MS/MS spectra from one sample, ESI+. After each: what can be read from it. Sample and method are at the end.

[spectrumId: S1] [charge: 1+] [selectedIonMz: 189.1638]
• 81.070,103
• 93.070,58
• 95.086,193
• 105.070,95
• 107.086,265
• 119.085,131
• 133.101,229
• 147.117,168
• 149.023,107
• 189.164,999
The ion is C14H21+. Retention time: 330 s.
Fragment ions: 81.070 = C6H9+; 93.070 = C7H9+ (loss of C7H12); 95.086 = C7H11+ (loss of C7H10); 105.070 = C8H9+ (loss of C6H12); 107.086 = C8H11+ (loss of C6H10); 119.085 = C9H11+ (loss of C5H10); 133.101 = C10H13+ (loss of C4H8); 147.117 = C11H15+ (loss of C3H6); 189.164 = C14H21+ (precursor)

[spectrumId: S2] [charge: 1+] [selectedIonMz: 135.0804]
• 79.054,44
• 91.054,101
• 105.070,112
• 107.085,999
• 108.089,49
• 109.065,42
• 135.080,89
The ion is C9H11O+. Class: Benzene and substituted derivatives. Retention time: 332 s.
Fragment ions: 79.054 = C6H7+ (loss of C3H4O); 91.054 = C7H7+ (loss of C2H4O); 105.070 = C8H9+ (loss of CH2O); 107.085 = C8H11+ (loss of CO); 109.065 = C7H9O+ (loss of C2H2); 135.080 = C9H11O+ (precursor)

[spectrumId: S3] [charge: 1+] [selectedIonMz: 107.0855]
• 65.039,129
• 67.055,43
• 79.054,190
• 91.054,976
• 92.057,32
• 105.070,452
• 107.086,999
The ion is C8H11+. Retention time: 333 s.
Fragment ions: 65.039 = C5H5+ (loss of C3H6); 67.055 = C5H7+ (loss of C3H4); 79.054 = C6H7+ (loss of C2H4); 91.054 = C7H7+ (loss of CH4); 107.086 = C8H11+ (precursor)

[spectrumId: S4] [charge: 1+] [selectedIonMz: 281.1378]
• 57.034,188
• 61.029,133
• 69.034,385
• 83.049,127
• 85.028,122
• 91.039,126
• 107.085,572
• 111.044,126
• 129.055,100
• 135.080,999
The ion is C15H21O5+. Retention time: 334 s.
Fragment ions: 57.034 = C3H5O+; 61.029 = C2H5O2+; 69.034 = C4H5O+; 83.049 = C5H7O+; 85.028 = C4H5O2+; 91.039 = C3H7O3+; 107.085 = C8H11+; 111.044 = C6H7O2+; 129.055 = C6H9O3+; 135.080 = C9H11O+
Possible structures for C15H22O6 [M+H-H2O]+ (probability): Cc1ccc(C2OC(CO)C(O)C(C(O)CO)O2)cc1C (27%); Cc1ccc(C2OCC(O)C(C(O)C(O)CO)O2)cc1C (9%); Cc1ccc(C2OCC(O)C(C(O)C(O)CO)O2)c(C)c1 (7%); not listed (57%)

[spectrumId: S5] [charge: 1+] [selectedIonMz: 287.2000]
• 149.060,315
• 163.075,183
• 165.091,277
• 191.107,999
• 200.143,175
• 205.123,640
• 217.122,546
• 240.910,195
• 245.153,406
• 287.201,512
The ion is C19H27O2+. Class: Prenol lipids. Retention time: 335 s.
Fragment ions: 149.060 = C9H9O2+; 163.075 = C10H11O2+; 165.091 = C10H13O2+; 191.107 = C12H15O2+ (loss of C7H12); 205.123 = C13H17O2+ (loss of C6H10); 217.122 = C14H17O2+ (loss of C5H10); 245.153 = C16H21O2+ (loss of C3H6); 287.201 = C19H27O2+ (precursor)

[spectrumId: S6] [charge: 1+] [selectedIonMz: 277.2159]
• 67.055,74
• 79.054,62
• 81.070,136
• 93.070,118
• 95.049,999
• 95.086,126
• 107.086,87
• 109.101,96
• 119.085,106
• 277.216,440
The ion is C18H29O2+. Retention time: 350 s.
Fragment ions: 67.055 = C5H7+; 79.054 = C6H7+; 81.070 = C6H9+; 93.070 = C7H9+; 95.049 = C6H7O+; 95.086 = C7H11+; 107.086 = C8H11+; 109.101 = C8H13+; 119.085 = C9H11+; 277.216 = C18H29O2+ (precursor)

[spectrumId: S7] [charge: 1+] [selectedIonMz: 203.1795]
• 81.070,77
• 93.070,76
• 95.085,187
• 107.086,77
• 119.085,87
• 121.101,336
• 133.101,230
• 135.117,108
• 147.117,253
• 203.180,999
The ion is C15H23+. Retention time: 353 s.
Fragment ions: 81.070 = C6H9+; 93.070 = C7H9+; 95.085 = C7H11+; 107.086 = C8H11+ (loss of C7H12); 119.085 = C9H11+ (loss of C6H12); 121.101 = C9H13+ (loss of C6H10); 133.101 = C10H13+ (loss of C5H10); 135.117 = C10H15+ (loss of C5H8); 147.117 = C11H15+ (loss of C4H8); 203.180 = C15H23+ (precursor)

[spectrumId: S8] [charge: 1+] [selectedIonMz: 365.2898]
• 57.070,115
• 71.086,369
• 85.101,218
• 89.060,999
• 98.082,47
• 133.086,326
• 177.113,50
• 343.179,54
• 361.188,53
Likely formula C19H40O6 ([M+H]+, ion C19H41O6+). Class: Organooxygen compounds. Retention time: 354 s.
Fragment ions: 57.070 = C4H9+; 71.086 = C5H11+; 85.101 = C6H13+; 89.060 = C4H9O2+; 133.086 = C6H13O3+
Possible structures for C19H40O6 [M+H]+ (probability): 3,6,9,12,15-Pentaoxatetracosan-1-ol, CCCCCCCCCOCCOCCOCCOCCOCCO (30%); CC(C)CCCCCCOCCOCCOCCOCCOCCO (12%); CCCCCC(C)CCOCCOCCOCCOCCOCCO (4%); CCC(C)CCCCCOCCOCCOCCOCCOCCO (4%); not listed (50%)

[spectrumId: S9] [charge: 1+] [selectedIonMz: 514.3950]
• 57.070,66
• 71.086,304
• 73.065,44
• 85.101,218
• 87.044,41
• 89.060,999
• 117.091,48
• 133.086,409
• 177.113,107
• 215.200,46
Likely formula C25H52O9 ([M+NH4]+, ion C25H56NO9+). Class: Organooxygen compounds. Retention time: 355 s.
Fragment ions: 57.070 = C4H9+; 71.086 = C5H11+; 73.065 = C4H9O+; 85.101 = C6H13+; 87.044 = C4H7O2+; 89.060 = C4H9O2+; 117.091 = C6H13O2+; 133.086 = C6H13O3+; 215.200 = C13H27O2+
Possible structures for C25H52O9 [M+NH4]+ (probability): CCCCCCCCCOCCOCCOCCOCCOCCOCCOCCOCCO (46%); CC(C)CCCCCCOCCOCCOCCOCCOCCOCCOCCOCCO (in silico) (3%); not listed (51%)

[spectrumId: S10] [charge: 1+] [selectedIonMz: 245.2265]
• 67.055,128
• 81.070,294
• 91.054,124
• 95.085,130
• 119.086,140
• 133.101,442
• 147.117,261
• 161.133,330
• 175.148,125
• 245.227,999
The ion is C18H29+. Retention time: 358 s.
Fragment ions: 67.055 = C5H7+; 81.070 = C6H9+; 91.054 = C7H7+; 95.085 = C7H11+; 119.086 = C9H11+; 133.101 = C10H13+; 147.117 = C11H15+ (loss of C7H14); 161.133 = C12H17+ (loss of C6H12); 175.148 = C13H19+ (loss of C5H10); 245.227 = C18H29+ (precursor)

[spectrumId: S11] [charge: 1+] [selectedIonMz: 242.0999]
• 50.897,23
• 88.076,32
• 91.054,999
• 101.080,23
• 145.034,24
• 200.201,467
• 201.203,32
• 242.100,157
No confident match or formula. Retention time: 359 s.

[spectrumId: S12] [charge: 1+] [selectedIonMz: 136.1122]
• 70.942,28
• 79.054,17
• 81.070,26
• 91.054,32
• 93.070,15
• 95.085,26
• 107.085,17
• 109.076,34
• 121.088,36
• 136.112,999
The ion is C9H14N+. Retention time: 360 s.
Fragment ions: 79.054 = C6H7+ (loss of C3H7N); 81.070 = C6H9+ (loss of C3H5N); 91.054 = C7H7+ (loss of C2H7N); 93.070 = C7H9+ (loss of C2H5N); 95.085 = C7H11+ (loss of C2H3N); 107.085 = C8H11+ (loss of CH3N); 121.088 = C8H11N+•; 136.112 = C9H14N+ (precursor)

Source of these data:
Species: Homo sapiens
Instrument: Q Exactive
Preparation in this study: Plasma extracted with methanol-water (4:1) with sulfa-drug internal standards; reverse-phase C18 LC-MS/MS on Q Exactive, positive electrospray.
Sampling clock time: 17:20
Material: blood plasma
Extract: methanol-water (4:1)
Method: C18 positive mode Q Exactive
Clinical group: sleep deprivation
Time: Visit2
Project: ONR Primary - Human-Plasma
